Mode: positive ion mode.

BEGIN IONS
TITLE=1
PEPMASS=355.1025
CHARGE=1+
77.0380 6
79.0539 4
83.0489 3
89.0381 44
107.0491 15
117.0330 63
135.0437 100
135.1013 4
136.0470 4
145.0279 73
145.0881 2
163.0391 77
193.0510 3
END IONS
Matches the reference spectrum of Chlorogenic Acid. Formula C16H18O9, ion [M+H]+, structure OC1(C(=O)O)CC(O)C(O)C(OC(=O)C=Cc2ccc(O)c(O)c2)C1. Could also be Cryptochlorogenic acid (O=C(C=Cc1ccc(O)c(O)c1)OC1C(O)CC(O)(C(=O)O)CC1O). Belongs to Organic oxygen compounds > Organooxygen compounds. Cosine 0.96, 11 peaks. tR 64 s.
Peaks:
- m/z 163.0391 C9H7O3+
- m/z 145.0279 C9H5O2+
- m/z 135.0437 C8H7O2+
- m/z 117.0330 C8H5O+
- m/z 107.0491 C7H7O+
- m/z 89.0381 C7H5+
- m/z 83.0489 C5H7O+
- m/z 79.0539 C6H7+
- m/z 77.0380 C6H5+

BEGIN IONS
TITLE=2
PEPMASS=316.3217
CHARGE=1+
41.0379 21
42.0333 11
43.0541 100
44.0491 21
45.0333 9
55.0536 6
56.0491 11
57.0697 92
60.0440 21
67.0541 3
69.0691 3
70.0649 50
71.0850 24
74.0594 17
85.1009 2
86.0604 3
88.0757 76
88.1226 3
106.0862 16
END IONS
Ion C19H42NO2+, likely [M+H]+ of C19H41NO2; structure open. Class: Organonitrogen compounds. tR 101 s.
Peaks:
- m/z 106.0862 C4H12NO2+
- m/z 88.0757 C4H10NO+
- m/z 74.0594 C3H8NO+
- m/z 71.0850 C5H11+
- m/z 70.0649 C4H8N+
- m/z 60.0440 C2H6NO+
- m/z 57.0697 C4H9+
- m/z 56.0491 C3H6N+
- m/z 55.0536 C4H7+
- m/z 45.0333 C2H5O+
- m/z 44.0491 C2H6N+
- m/z 43.0541 C3H7+
- m/z 42.0333 C2H4N+
- m/z 41.0379 C3H5+
Ranked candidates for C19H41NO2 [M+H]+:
- 2-[2-hydroxyethyl(pentadecyl)amino]ethanol, CCCCCCCCCCCCCCCN(CCO)CCO 0.44
- 2-[2-hydroxyethyl(13-methyltetradecyl)amino]ethanol, CC(C)CCCCCCCCCCCCN(CCO)CCO 0.04
- none of these 0.52

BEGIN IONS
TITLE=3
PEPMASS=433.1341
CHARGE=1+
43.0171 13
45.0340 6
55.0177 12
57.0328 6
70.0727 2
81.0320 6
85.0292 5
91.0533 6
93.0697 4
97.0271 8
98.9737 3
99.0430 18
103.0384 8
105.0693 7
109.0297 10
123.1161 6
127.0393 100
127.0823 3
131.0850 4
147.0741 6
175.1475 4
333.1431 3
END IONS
[M+H]+ of C18H24O12. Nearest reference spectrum Licoagroside B, Cc1occc(=O)c1OC1OC(COC(=O)CC(C)(O)CC(=O)O)C(O)C(O)C1O; the fit is partial, so an isomer is as likely. (Lipids and lipid-like molecules > Saccharolipids). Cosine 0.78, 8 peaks. tR 75 s.
Peaks:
- m/z 127.0393 C6H7O3+
- m/z 103.0384 C4H7O3+
- m/z 99.0430 C5H7O2+
- m/z 97.0271 C5H5O2+
- m/z 57.0328 C3H5O+
- m/z 43.0171 C2H3O+

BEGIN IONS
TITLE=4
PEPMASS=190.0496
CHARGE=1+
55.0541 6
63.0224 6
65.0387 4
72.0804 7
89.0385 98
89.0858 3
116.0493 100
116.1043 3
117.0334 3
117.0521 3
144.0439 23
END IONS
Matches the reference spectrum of Kynurenic acid. Formula C10H7NO3, ion [M+H]+, structure O=C(O)c1cc(=O)c2ccccc2[nH]1. Belongs to Organoheterocyclic compounds / Quinolines and derivatives. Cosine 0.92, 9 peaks. tR 69 s.
Peaks:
- m/z 144.0439 C9H6NO+ loss of CH2O2
- m/z 116.0493 C8H6N+ loss of C2H2O3
- m/z 89.0385 C7H5+
- m/z 65.0387 C5H5+
- m/z 63.0224 C5H3+

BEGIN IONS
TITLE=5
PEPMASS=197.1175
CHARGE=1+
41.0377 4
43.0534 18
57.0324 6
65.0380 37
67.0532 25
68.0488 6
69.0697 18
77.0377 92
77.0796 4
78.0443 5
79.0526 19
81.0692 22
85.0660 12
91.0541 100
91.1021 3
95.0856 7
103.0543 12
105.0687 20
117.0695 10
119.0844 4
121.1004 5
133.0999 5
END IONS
Ion C11H17O3+, likely [M+H]+ of C11H16O3; structure open. tR 92 s.
Peaks:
- m/z 133.0999 C10H13+ loss of CH2O2 + H2O
- m/z 121.1004 C9H13+ loss of C2H4O3
- m/z 119.0844 C9H11+ loss of C2H6O3
- m/z 117.0695 C9H9+ loss of C2H8O3
- m/z 105.0687 C8H9+ loss of C3H8O3
- m/z 103.0543 C8H7+ loss of C3H10O3
- m/z 95.0856 C7H11+
- m/z 91.0541 C7H7+
- m/z 81.0692 C6H9+
- m/z 77.0377 C6H5+
- m/z 69.0697 C5H9+
- m/z 67.0532 C5H7+
- m/z 65.0380 C5H5+
- m/z 57.0324 C3H5O+
- m/z 43.0534 C3H7+
Ranked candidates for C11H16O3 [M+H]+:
- Loliolide, CC1(C)CC(O)CC2(C)OC(=O)C=C12 0.30
- none of these 0.70

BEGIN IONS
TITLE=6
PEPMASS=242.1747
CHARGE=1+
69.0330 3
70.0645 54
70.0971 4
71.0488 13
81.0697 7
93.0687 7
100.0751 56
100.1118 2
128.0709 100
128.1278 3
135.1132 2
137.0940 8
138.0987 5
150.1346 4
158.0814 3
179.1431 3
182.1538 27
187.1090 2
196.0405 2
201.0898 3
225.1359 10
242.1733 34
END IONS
Ion C13H24NO3+, likely [M+H]+ of C13H23NO3; structure open. tR 86 s.
Peaks:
- m/z 242.1733 C13H24NO3+ (precursor)
- m/z 182.1538 C11H20NO+ loss of C2H4O2
- m/z 128.0709 C6H10NO2+
- m/z 100.0751 C5H10NO+
- m/z 93.0687 C7H9+
- m/z 81.0697 C6H9+
- m/z 71.0488 C4H7O+
- m/z 70.0645 C4H8N+

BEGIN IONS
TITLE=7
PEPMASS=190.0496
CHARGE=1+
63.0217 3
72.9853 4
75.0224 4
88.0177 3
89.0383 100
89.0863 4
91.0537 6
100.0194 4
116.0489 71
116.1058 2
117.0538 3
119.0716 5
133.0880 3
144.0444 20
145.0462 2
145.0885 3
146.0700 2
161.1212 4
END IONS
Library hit: Kynurenic acid; C10H7NO3; [M+H]+; O=C(O)c1cc(=O)c2ccccc2[nH]1. Class: Organoheterocyclic compounds > Quinolines and derivatives. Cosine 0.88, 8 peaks. tR 79 s.
Peaks:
- m/z 144.0444 C9H6NO+ loss of CH2O2
- m/z 116.0489 C8H6N+ loss of C2H2O3
- m/z 89.0383 C7H5+
- m/z 63.0217 C5H3+

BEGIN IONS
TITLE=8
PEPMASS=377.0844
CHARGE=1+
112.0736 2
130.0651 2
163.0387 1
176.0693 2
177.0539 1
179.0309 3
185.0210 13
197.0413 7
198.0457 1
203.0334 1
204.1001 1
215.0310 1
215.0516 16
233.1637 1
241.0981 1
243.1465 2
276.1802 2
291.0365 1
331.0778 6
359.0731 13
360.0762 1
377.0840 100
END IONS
[M+Na]+ of C16H18O9. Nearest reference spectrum Chlorogenic Acid, O=C(C=Cc1ccc(O)c(O)c1)OC1CC(O)(C(=O)O)CC(O)C1O; the fit is partial, so an isomer is as likely. Class: Organooxygen compounds. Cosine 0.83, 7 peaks. tR 66 s.
Peaks:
- m/z 377.0840 C16H18NaO9+ (precursor)
- m/z 359.0731 C16H16NaO8+ loss of H2O
- m/z 331.0778 C15H16NaO7+ loss of CH2O2
- m/z 215.0516 C7H12NaO6+
- m/z 203.0334 C11H7O4+
- m/z 197.0413 C7H10NaO5+
- m/z 185.0210 C9H6NaO3+
- m/z 179.0309 C7H8NaO4+

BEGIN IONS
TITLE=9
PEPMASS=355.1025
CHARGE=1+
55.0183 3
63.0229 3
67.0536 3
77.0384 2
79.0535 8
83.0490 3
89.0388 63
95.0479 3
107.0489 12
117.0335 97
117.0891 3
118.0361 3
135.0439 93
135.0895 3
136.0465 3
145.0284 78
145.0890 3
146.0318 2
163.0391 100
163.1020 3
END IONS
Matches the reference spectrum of Chlorogenic Acid. Formula C16H18O9, ion [M+H]+, structure O=C(C=Cc1ccc(O)c(O)c1)OC1CC(O)(C(=O)O)CC(O)C1O. Alternative with the same formula: Cryptochlorogenic acid (O=C(C=Cc1ccc(O)c(O)c1)OC1C(O)CC(O)(C(=O)O)CC1O). Class: Organic oxygen compounds > Organooxygen compounds. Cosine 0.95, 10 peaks. tR 68 s.
Peaks:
- m/z 163.0391 C9H7O3+
- m/z 145.0284 C9H5O2+
- m/z 135.0439 C8H7O2+
- m/z 117.0335 C8H5O+
- m/z 107.0489 C7H7O+
- m/z 95.0479 C6H7O+
- m/z 89.0388 C7H5+
- m/z 83.0490 C5H7O+
- m/z 79.0535 C6H7+
- m/z 77.0384 C6H5+
- m/z 67.0536 C5H7+
- m/z 63.0229 C5H3+

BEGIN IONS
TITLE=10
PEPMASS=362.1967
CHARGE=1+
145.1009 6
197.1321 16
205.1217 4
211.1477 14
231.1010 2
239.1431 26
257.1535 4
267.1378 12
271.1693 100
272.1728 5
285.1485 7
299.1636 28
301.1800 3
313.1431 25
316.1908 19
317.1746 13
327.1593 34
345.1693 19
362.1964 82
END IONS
Ion formula C20H28NO5+; adduct and structure open. tR 107 s.
Peaks:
- m/z 362.1964 C20H28NO5+ (precursor)
- m/z 345.1693 C20H25O5+ loss of NH3
- m/z 327.1593 C20H23O4+ loss of H2O + NH3
- m/z 317.1746 C19H25O4+ loss of CH3NO
- m/z 316.1908 C19H26NO3+ loss of CH2O2
- m/z 313.1431 C19H21O4+ loss of CH7NO
- m/z 299.1636 C19H23O3+ loss of CH5NO2
- m/z 285.1485 C18H21O3+ loss of C2H7NO2
- m/z 271.1693 C18H23O2+ loss of C2H5NO3
- m/z 267.1378 C18H19O2+ loss of C2H9NO3
- m/z 257.1535 C17H21O2+
- m/z 239.1431 C17H19O+
- m/z 211.1477 C16H19+
- m/z 197.1321 C15H17+
- m/z 145.1009 C11H13+

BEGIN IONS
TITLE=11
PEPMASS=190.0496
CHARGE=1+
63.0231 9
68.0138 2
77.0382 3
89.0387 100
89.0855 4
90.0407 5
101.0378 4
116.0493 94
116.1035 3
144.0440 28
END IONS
Putatively Kynurenic acid (C10H7NO3, [M+H]+): O=C(O)c1cc(=O)c2ccccc2[nH]1. (Quinolines and derivatives). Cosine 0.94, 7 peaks. tR 75 s.
Peaks:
- m/z 144.0440 C9H6NO+ loss of CH2O2
- m/z 116.0493 C8H6N+ loss of C2H2O3
- m/z 101.0378 C8H5+ loss of C2H3NO3
- m/z 89.0387 C7H5+
- m/z 63.0231 C5H3+

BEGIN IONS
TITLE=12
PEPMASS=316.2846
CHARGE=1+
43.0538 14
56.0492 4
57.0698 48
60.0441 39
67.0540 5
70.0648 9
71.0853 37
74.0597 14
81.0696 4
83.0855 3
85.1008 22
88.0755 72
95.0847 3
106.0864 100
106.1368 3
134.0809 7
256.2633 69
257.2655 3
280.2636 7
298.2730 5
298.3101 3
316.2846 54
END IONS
Ion formula C18H38NO3+; adduct and structure open. tR 101 s.
Peaks:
- m/z 316.2846 C18H38NO3+ (precursor)
- m/z 298.2730 C18H36NO2+ loss of H2O
- m/z 280.2636 C18H34NO+ loss of 2 H2O
- m/z 256.2633 C16H34NO+ loss of C2H4O2
- m/z 134.0809 C5H12NO3+
- m/z 106.0864 C4H12NO2+
- m/z 88.0755 C4H10NO+
- m/z 85.1008 C6H13+
- m/z 74.0597 C3H8NO+
- m/z 71.0853 C5H11+
- m/z 70.0648 C4H8N+
- m/z 67.0540 C5H7+
- m/z 60.0441 C2H6NO+
- m/z 57.0698 C4H9+
- m/z 43.0538 C3H7+
Ranked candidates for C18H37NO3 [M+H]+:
- N,N-bis(2-hydroxyethyl)tetradecanamide, CCCCCCCCCCCCCC(=O)N(CCO)CCO 0.25
- none of these 0.75

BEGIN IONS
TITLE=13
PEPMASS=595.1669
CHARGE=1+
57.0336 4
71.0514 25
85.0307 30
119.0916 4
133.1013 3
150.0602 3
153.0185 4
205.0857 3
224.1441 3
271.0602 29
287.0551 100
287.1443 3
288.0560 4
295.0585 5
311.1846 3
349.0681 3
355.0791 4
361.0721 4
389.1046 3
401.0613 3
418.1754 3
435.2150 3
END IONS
Ion formula C27H31O15+; adduct and structure open. Class: Flavonoids. tR 81 s.
Peaks:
- m/z 295.0585 C17H11O5+
- m/z 287.0551 C15H11O6+
- m/z 271.0602 C15H11O5+
- m/z 57.0336 C3H5O+

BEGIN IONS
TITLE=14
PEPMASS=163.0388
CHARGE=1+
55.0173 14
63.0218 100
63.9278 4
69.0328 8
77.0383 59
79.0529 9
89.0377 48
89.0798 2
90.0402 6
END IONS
Ion formula C9H7O3+; adduct and structure open. May be an in-source fragment. tR 62 s.
Peaks:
- m/z 89.0377 C7H5+ loss of C2H2O3
- m/z 79.0529 C6H7+ loss of C3O3
- m/z 77.0383 C6H5+ loss of C3H2O3
- m/z 63.0218 C5H3+
- m/z 55.0173 C3H3O+

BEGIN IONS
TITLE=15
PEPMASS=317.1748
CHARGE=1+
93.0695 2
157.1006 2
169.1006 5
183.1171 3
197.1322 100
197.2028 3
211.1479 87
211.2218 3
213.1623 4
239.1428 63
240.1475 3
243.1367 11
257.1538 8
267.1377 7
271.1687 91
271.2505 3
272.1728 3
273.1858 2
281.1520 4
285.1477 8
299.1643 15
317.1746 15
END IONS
Ion formula C19H25O4+; adduct and structure open. tR 116 s.
Peaks:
- m/z 317.1746 C19H25O4+ (precursor)
- m/z 299.1643 C19H23O3+ loss of H2O
- m/z 285.1477 C18H21O3+ loss of CH4O
- m/z 271.1687 C18H23O2+ loss of CH2O2
- m/z 267.1377 C18H19O2+ loss of CH6O2
- m/z 257.1538 C17H21O2+ loss of C2H4O2
- m/z 243.1367 C16H19O2+ loss of C3H6O2
- m/z 239.1428 C17H19O+ loss of C2H6O3
- m/z 211.1479 C16H19+
- m/z 197.1322 C15H17+
- m/z 169.1006 C13H13+

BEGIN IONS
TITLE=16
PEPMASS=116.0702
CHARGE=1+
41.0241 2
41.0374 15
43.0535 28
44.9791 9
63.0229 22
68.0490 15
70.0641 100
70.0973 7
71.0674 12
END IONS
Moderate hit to Proline, O=C(O)C1CCCN1; C5H9NO2 as [M+H]+. The formula is firmer than the structure. Compound class: Carboxylic acids and derivatives. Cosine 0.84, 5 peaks. tR 73 s.
Peaks:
- m/z 70.0641 C4H8N+ loss of CH2O2
- m/z 68.0490 C4H6N+ loss of CH4O2
- m/z 43.0535 C3H7+ loss of C2H3NO2
- m/z 41.0374 C3H5+ loss of C2H5NO2

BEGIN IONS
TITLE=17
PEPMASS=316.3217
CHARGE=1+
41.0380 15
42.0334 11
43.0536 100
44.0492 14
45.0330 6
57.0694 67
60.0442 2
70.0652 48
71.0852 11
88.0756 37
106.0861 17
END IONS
Ion C19H42NO2+, likely [M+H]+ of C19H41NO2; structure open. Class: Organonitrogen compounds. tR 103 s.
Peaks:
- m/z 106.0861 C4H12NO2+
- m/z 88.0756 C4H10NO+
- m/z 71.0852 C5H11+
- m/z 70.0652 C4H8N+
- m/z 57.0694 C4H9+
- m/z 45.0330 C2H5O+
- m/z 44.0492 C2H6N+
- m/z 43.0536 C3H7+
- m/z 42.0334 C2H4N+
- m/z 41.0380 C3H5+
Ranked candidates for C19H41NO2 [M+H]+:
- 2-[2-hydroxyethyl(pentadecyl)amino]ethanol, CCCCCCCCCCCCCCCN(CCO)CCO 0.44
- 2-[2-hydroxyethyl(13-methyltetradecyl)amino]ethanol, CC(C)CCCCCCCCCCCCN(CCO)CCO 0.04
- none of these 0.52

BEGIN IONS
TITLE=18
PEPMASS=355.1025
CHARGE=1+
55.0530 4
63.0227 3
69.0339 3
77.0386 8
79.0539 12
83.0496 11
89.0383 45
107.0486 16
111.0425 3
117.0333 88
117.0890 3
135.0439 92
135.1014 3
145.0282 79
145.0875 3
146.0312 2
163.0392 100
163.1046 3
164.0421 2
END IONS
[M+H]+, C16H18O9, O=C(C=Cc1ccc(O)c(O)c1)OC1CC(O)(C(=O)O)CC(O)C1O, Chlorogenic Acid [level 2] The isomer Cryptochlorogenic acid (O=C(C=Cc1ccc(O)c(O)c1)OC1C(O)CC(O)(C(=O)O)CC1O) fits about as well. Belongs to Organic oxygen compounds > Organooxygen compounds. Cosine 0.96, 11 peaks. tR 66 s.
Peaks:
- m/z 163.0392 C9H7O3+
- m/z 145.0282 C9H5O2+
- m/z 135.0439 C8H7O2+
- m/z 117.0333 C8H5O+
- m/z 107.0486 C7H7O+
- m/z 89.0383 C7H5+
- m/z 83.0496 C5H7O+
- m/z 79.0539 C6H7+
- m/z 77.0386 C6H5+
- m/z 69.0339 C4H5O+
- m/z 63.0227 C5H3+
- m/z 55.0530 C4H7+

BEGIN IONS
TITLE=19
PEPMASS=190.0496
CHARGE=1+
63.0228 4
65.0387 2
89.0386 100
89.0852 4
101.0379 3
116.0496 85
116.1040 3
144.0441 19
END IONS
[M+H]+ of Kynurenic acid (C10H7NO3); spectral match. O=C(O)c1cc(=O)c2ccccc2[nH]1 Regioisomers cannot be ruled out by MS2. Compound class: Organoheterocyclic compounds > Quinolines and derivatives. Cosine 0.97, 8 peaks. tR 74 s.
Peaks:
- m/z 144.0441 C9H6NO+ loss of CH2O2
- m/z 116.0496 C8H6N+ loss of C2H2O3
- m/z 101.0379 C8H5+ loss of C2H3NO3
- m/z 89.0386 C7H5+
- m/z 65.0387 C5H5+
- m/z 63.0228 C5H3+

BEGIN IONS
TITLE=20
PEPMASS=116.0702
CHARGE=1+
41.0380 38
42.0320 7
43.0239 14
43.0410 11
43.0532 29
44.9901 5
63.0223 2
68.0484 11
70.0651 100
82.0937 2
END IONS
[M+H]+ of Proline (C5H9NO2); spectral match. O=C(O)C1CCCN1. Compound class: Carboxylic acids and derivatives. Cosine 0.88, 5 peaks. tR 71 s.
Peaks:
- m/z 70.0651 C4H8N+ pyrrolinium (proline/pyrrolidine immonium)
- m/z 68.0484 C4H6N+ loss of CH4O2
- m/z 43.0532 C3H7+ loss of C2H3NO2
- m/z 41.0380 C3H5+ loss of C2H5NO2

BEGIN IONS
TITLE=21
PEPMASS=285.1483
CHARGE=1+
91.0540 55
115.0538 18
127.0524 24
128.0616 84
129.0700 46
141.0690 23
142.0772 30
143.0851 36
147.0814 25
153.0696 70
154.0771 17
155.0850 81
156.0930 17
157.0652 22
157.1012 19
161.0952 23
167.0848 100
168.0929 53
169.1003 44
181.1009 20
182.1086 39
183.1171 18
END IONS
Ion formula C18H21O3+; adduct and structure open. tR 112 s.
Peaks:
- m/z 183.1171 C14H15+
- m/z 182.1086 C14H14+•
- m/z 181.1009 C14H13+
- m/z 169.1003 C13H13+
- m/z 168.0929 C13H12+•
- m/z 167.0848 C13H11+
- m/z 161.0952 C11H13O+
- m/z 157.1012 C12H13+
- m/z 156.0930 C12H12+•
- m/z 155.0850 C12H11+
- m/z 154.0771 C12H10+•
- m/z 153.0696 C12H9+
- m/z 143.0851 C11H11+
- m/z 142.0772 C11H10+•
- m/z 141.0690 C11H9+
- m/z 129.0700 C10H9+
- m/z 128.0616 C10H8+•
- m/z 115.0538 C9H7+
- m/z 91.0540 C7H7+

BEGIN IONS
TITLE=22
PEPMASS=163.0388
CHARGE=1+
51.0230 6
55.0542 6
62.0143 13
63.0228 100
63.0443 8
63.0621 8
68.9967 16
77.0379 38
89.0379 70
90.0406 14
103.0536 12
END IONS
Ion formula C9H7O3+; adduct and structure open. May be an in-source fragment. tR 67 s.
Peaks:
- m/z 89.0379 C7H5+ loss of C2H2O3
- m/z 77.0379 C6H5+ loss of C3H2O3
- m/z 68.9967 C3HO2+ loss of C6H6O
- m/z 63.0228 C5H3+
- m/z 51.0230 C4H3+

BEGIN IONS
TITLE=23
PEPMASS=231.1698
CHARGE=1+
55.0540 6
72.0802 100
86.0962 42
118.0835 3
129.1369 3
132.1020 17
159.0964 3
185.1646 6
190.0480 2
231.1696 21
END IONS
Ion C11H23N2O3+, likely [M+H]+ of C11H22N2O3; structure open. Class: Carboxylic acids and derivatives. tR 73 s.
Peaks:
- m/z 231.1696 C11H23N2O3+ (precursor)
- m/z 185.1646 C10H21N2O+ loss of CH2O2
- m/z 132.1020 C6H14NO2+ loss of C5H9NO
- m/z 86.0962 C5H12N+
- m/z 72.0802 C4H10N+
- m/z 55.0540 C4H7+
Ranked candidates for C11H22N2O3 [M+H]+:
- Valylleucine, CC(C)CC(NC(=O)C(N)C(C)C)C(=O)O 0.08
- ValylIsoleucine, CCC(C)C(NC(=O)C(N)C(C)C)C(=O)O 0.05
- none of these 0.87

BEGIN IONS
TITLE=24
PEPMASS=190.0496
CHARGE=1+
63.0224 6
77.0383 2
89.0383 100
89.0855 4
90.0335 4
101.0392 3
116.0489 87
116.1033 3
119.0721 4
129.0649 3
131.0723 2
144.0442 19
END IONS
C10H7NO3, seen as [M+H]+. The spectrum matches Kynurenic acid, O=C(O)c1cc(=O)c2ccccc2[nH]1 (MSI level 2). Compound class: Quinolines and derivatives. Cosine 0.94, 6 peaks. tR 77 s.
Peaks:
- m/z 144.0442 C9H6NO+ loss of CH2O2
- m/z 116.0489 C8H6N+ loss of C2H2O3
- m/z 90.0335 C6H4N+
- m/z 89.0383 C7H5+
- m/z 63.0224 C5H3+

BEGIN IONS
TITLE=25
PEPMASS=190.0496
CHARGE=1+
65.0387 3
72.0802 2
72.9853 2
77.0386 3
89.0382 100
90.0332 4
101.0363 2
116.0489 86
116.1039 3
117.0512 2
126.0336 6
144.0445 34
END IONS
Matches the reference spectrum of Kynurenic acid. Formula C10H7NO3, ion [M+H]+, structure O=C(O)c1cc(=O)c2ccccc2[nH]1. Belongs to Quinolines and derivatives. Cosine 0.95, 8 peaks. tR 67 s.
Peaks:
- m/z 144.0445 C9H6NO+ loss of CH2O2
- m/z 116.0489 C8H6N+ loss of C2H2O3
- m/z 90.0332 C6H4N+
- m/z 89.0382 C7H5+
- m/z 65.0387 C5H5+

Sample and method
Source: Thapsia garganica
Preparation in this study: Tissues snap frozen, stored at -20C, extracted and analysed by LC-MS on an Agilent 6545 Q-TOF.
Title: Thapsia Chemical Defense
Repository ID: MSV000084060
